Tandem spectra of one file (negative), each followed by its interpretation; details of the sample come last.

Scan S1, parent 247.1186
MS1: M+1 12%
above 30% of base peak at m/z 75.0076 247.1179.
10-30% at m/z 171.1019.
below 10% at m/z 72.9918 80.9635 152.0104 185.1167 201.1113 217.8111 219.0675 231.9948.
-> The ion is C11H19O6-. Likely class: Hydroxy acids and derivatives. It comes off at 4.2 min. Collision energy 40.
Fragment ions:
72.9918: C2HO3-
75.0076: C2H3O3-
171.1019: C9H15O3- (loss of C2H4O3)
185.1167: C10H17O3- (loss of CH2O3)
201.1113: C10H17O4- (loss of CH2O2)
247.1179: C11H19O6- precursor

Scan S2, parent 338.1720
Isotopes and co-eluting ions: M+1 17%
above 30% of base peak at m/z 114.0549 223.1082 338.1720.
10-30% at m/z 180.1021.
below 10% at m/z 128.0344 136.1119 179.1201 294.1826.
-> The ion is C16H24N3O5-. Likely class: Polypeptides. It comes off at 4.1 min. Collision energy 40.
Fragment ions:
114.0549: C5H8NO2-
128.0344: C5H6NO3-
136.1119: C9H14N-
180.1021: C10H14NO2-
223.1082: C11H15N2O3-
338.1720: C16H24N3O5- precursor

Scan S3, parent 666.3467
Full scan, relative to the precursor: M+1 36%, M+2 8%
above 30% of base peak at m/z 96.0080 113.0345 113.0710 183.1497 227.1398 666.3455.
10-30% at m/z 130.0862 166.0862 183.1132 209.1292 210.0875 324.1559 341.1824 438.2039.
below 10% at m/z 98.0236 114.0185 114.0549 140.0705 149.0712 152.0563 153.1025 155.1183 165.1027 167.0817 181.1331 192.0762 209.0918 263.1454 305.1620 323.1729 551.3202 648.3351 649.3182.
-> Likely formula C30H49N7O10 ([M-H]-, ion C30H48N7O10-). It comes off at 4.2 min. Collision energy 40.
Fragment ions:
96.0080: C4H2NO2-
98.0236: C4H4NO2-
113.0345: C4H5N2O2-
113.0710: C5H9N2O-
114.0549: C5H8NO2-
130.0862: C6H12NO2-
140.0705: C7H10NO2-
149.0712: C8H9N2O-
153.1025: C8H13N2O-
155.1183: C8H15N2O-
165.1027: C9H13N2O-
166.0862: C9H12NO2-
167.0817: C8H11N2O2-
181.1331: C10H17N2O-
183.1132: C9H15N2O2-
183.1497: C10H19N2O-
192.0762: C9H10N3O2-
209.1292: C11H17N2O2-
210.0875: C9H12N3O3-
227.1398: C11H19N2O3-
323.1729: C20H23N2O2-
666.3455: C30H48N7O10- precursor

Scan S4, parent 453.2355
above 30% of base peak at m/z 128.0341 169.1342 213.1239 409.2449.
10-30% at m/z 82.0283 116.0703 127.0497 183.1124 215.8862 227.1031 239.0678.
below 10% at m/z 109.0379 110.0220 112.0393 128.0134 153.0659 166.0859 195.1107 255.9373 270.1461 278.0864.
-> The ion is C21H33N4O7-. Another ion of the same compound would help confirm this. It comes off at 4.1 min. Collision energy 40.
Fragment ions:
82.0283: C4H4NO-
112.0393: C5H6NO2-
116.0703: C5H10NO2-
127.0497: C5H7N2O2-
128.0341: C5H6NO3-
153.0659: C7H9N2O2-
166.0859: C9H12NO2-
169.1342: C9H17N2O-
183.1124: C9H15N2O2-
195.1107: C10H15N2O2-
213.1239: C10H17N2O3-
227.1031: C10H15N2O4-
409.2449: C20H33N4O5- (loss of CO2)

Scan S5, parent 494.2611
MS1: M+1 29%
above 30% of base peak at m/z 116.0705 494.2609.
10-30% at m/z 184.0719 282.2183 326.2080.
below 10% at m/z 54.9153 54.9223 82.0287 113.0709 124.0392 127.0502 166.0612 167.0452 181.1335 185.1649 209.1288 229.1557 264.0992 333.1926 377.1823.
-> Likely formula C23H37N5O7 ([M-H]-, ion C23H36N5O7-). Likely class: Polypeptides. It comes off at 4.2 min. Collision energy 40.
Fragment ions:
113.0709: C5H9N2O-
116.0705: C5H10NO2-
124.0392: C6H6NO2-
127.0502: C5H7N2O2-
166.0612: C7H8N3O2-
167.0452: C7H7N2O3-
181.1335: C10H17N2O-
184.0719: C7H10N3O3-
185.1649: C10H21N2O-
209.1288: C11H17N2O2-
494.2609: C23H36N5O7- precursor

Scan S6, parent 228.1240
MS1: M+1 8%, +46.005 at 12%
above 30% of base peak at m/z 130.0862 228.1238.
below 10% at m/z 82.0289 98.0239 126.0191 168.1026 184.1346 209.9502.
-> Likely formula C11H19NO4 ([M-H]-, ion C11H18NO4-). It comes off at 4.2 min. Collision energy 40.
Fragment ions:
82.0289: C4H4NO-
130.0862: C6H12NO2- (loss of C5H6O2)
168.1026: C9H14NO2- (loss of C2H4O2)
228.1238: C11H18NO4- precursor
Possible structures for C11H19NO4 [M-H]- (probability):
4-methyl-2-(4-oxopentanoylamino)pentanoic acid, CC(=O)CCC(=O)NC(CC(C)C)C(=O)O (0.06)
3-methyl-2-(4-oxopentanoylamino)pentanoic acid, CCC(C)C(NC(=O)CCC(C)=O)C(=O)O (in silico) (0.04)
not listed (0.90)

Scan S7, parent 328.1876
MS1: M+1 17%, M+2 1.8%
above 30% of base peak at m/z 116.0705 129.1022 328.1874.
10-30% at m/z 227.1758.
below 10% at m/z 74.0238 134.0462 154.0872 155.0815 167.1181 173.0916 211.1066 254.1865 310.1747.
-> The ion is C15H26N3O5-. It comes off at 4.1 min. Collision energy 40.
Fragment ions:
116.0705: C5H10NO2-
129.1022: C6H13N2O-
155.0815: C7H11N2O2-
167.1181: C9H15N2O-
173.0916: C7H13N2O3-
211.1066: C10H15N2O3-
227.1758: C12H23N2O2-
310.1747: C15H24N3O4- (loss of H2O)
328.1874: C15H26N3O5- precursor

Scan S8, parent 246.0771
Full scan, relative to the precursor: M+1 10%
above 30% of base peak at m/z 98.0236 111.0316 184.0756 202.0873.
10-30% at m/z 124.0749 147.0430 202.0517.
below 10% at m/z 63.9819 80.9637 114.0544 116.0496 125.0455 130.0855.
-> The ion is C13H12NO4-. It comes off at 4.1 min. Collision energy 40.
Fragment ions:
98.0236: C4H4NO2-
114.0544: C5H8NO2-
116.0496: C8H6N-
147.0430: C9H7O2- (loss of C4H5NO2)
184.0756: C12H10NO- (loss of CH2O3)

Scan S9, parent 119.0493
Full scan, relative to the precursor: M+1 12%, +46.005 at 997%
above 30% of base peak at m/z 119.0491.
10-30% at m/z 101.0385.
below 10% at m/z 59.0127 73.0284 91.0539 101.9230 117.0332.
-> The ion is C8H7O-. It comes off at 4.1 min. Collision energy 40.
Fragment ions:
91.0539: C7H7- (loss of CO)
101.0385: C8H5- (loss of H2O)
119.0491: C8H7O- precursor

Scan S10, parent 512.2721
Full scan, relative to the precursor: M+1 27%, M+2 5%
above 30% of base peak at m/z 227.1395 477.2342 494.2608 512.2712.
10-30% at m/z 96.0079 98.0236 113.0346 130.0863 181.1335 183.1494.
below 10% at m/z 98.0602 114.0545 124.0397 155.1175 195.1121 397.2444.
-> Likely formula C23H39N5O8 ([M-H]-, ion C23H38N5O8-). Likely class: Polypeptides. It comes off at 4.1 min. Collision energy 40.
Fragment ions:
96.0079: C4H2NO2-
98.0236: C4H4NO2-
113.0346: C4H5N2O2-
114.0545: C5H8NO2-
124.0397: C6H6NO2-
130.0863: C6H12NO2-
181.1335: C10H17N2O-
183.1494: C10H19N2O-
227.1395: C11H19N2O3-
477.2342: C23H33N4O7- (loss of H2O + NH3)
494.2608: C23H36N5O7- (loss of H2O)
512.2712: C23H38N5O8- precursor

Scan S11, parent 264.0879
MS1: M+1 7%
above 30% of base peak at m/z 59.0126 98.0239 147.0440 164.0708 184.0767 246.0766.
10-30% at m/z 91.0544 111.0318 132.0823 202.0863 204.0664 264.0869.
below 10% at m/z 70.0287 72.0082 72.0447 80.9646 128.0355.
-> The ion is C13H14NO5-. Likely class: Carboxylic acids and derivatives. It comes off at 4.1 min. Collision energy 40.
Fragment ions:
59.0126: C2H3O2-
70.0287: C3H4NO-
72.0082: C2H2NO2-
72.0447: C3H6NO-
91.0544: C7H7-
98.0239: C4H4NO2-
128.0355: C5H6NO3-
147.0440: C9H7O2-
164.0708: C9H10NO2-
184.0767: C12H10NO- (loss of CH4O4)
202.0863: C12H12NO2- (loss of CH2O3)
204.0664: C11H10NO3- (loss of C2H4O2)
246.0766: C13H12NO4- (loss of H2O)
264.0869: C13H14NO5- precursor

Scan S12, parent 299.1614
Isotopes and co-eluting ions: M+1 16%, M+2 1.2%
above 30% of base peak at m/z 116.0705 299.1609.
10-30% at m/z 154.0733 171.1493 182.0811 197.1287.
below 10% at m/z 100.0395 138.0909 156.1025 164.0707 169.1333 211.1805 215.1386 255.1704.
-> The ion is C14H23N2O5-. It comes off at 4.3 min. Collision energy 40.
Fragment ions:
100.0395: C4H6NO2-
116.0705: C5H10NO2-
138.0909: C8H12NO-
156.1025: C8H14NO2-
169.1333: C9H17N2O-
171.1493: C9H19N2O-
182.0811: C9H12NO3-
197.1287: C10H17N2O2-
211.1805: C12H23N2O- (loss of C2O4)
215.1386: C10H19N2O3- (loss of C4H4O2)
299.1609: C14H23N2O5- precursor

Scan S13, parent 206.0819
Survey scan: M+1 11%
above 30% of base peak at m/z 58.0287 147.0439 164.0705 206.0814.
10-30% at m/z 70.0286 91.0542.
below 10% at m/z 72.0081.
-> C11H13NO3, seen as [M-H]-. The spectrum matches N-acetylphenylalanine, CC(=O)NC(Cc1ccccc1)C(=O)O (MSI level 2). Class: Organic acids and derivatives / Carboxylic acids and derivatives. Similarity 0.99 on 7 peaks. It comes off at 4.1 min. Collision energy 40.
Fragment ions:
58.0287: C2H4NO-
70.0286: C3H4NO-
72.0081: C2H2NO2-
91.0542: C7H7- (piece *Cc1ccccc1)
147.0439: C9H7O2- (piece *C(Cc1ccccc1)C(=O)O)
164.0705: C9H10NO2- (loss of C2H2O)
206.0814: C11H12NO3- precursor

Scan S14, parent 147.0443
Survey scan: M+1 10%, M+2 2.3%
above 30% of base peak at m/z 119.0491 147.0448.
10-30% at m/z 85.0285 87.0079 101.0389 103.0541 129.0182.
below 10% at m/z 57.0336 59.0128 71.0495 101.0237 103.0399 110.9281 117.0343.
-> The ion is C9H7O2-. May be an in-source fragment. It comes off at 4.1 min. Collision energy 40.
Fragment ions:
101.0389: C8H5- (loss of CH2O2)
103.0541: C8H7- (loss of CO2)
117.0343: C8H5O- (loss of CH2O)
119.0491: C8H7O- (loss of CO)
147.0448: C9H7O2- precursor

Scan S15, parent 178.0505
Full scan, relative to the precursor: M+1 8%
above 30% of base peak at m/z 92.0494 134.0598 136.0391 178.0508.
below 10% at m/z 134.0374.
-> Likely formula C9H9NO3 ([M-H]-, ion C9H8NO3-). It comes off at 4.3 min. Collision energy 40.
Fragment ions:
92.0494: C6H6N- (loss of C3H2O3)
134.0598: C8H8NO- (loss of CO2)
136.0391: C7H6NO2- (loss of C2H2O)
178.0508: C9H8NO3- precursor
Possible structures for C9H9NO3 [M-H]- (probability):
N-Acetylanthranilic acid, CC(=O)Nc1ccccc1C(=O)O (0.28)
4-Acetamidobenzoic acid, CC(=O)Nc1ccc(C(=O)O)cc1 (0.19)
not listed (0.53)

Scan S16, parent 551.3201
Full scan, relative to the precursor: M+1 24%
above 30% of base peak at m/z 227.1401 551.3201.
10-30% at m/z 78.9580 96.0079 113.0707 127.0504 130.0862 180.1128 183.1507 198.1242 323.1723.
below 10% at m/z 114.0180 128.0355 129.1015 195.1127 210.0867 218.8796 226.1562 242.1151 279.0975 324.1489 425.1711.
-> Not annotated. It comes off at 4.1 min. Collision energy 40.

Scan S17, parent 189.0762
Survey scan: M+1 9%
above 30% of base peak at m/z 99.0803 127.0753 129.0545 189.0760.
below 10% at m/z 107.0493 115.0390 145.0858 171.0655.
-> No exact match. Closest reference: 2-Isopropylmalic acid, CC(C)C(O)(CC(=O)O)C(=O)O ([M-H]- 175.0612), shifted by +14.0157 (+CH2). Formula C8H14O5, [M-H]-. Probably one more CH2 (methylated form or homolog); the site is not known. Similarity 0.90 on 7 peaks. It comes off at 4.1 min. Collision energy 40.
Fragment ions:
99.0803: C6H11O- (loss of C2H2O4)
115.0390: C5H7O3- (loss of C3H6O2)
127.0753: C7H11O2- (loss of CH2O3)
129.0545: C6H9O3- (loss of C2H4O2)
145.0858: C7H13O3- (loss of CO2)
171.0655: C8H11O4- (loss of H2O)
189.0760: C8H13O5- precursor

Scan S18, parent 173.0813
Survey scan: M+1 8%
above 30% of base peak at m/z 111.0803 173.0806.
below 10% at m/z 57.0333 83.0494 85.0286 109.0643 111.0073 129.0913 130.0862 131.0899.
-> Level 2: Suberic acid | C8H14O4 | [M-H]- | O=C(O)CCCCCCC(=O)O Lipid shorthand: FA 8:1;O2. Compound class: Lipids and lipid-like molecules / Fatty Acyls. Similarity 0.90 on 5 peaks. It comes off at 4.2 min. Collision energy 40.
Fragment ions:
57.0333: C3H5O-
83.0494: C5H7O- (loss of C3H6O3)
109.0643: C7H9O- (loss of CH2O2 + H2O)
111.0803: C7H11O- (loss of CH2O3)
129.0913: C7H13O2- (loss of CO2)
173.0806: C8H13O4- precursor
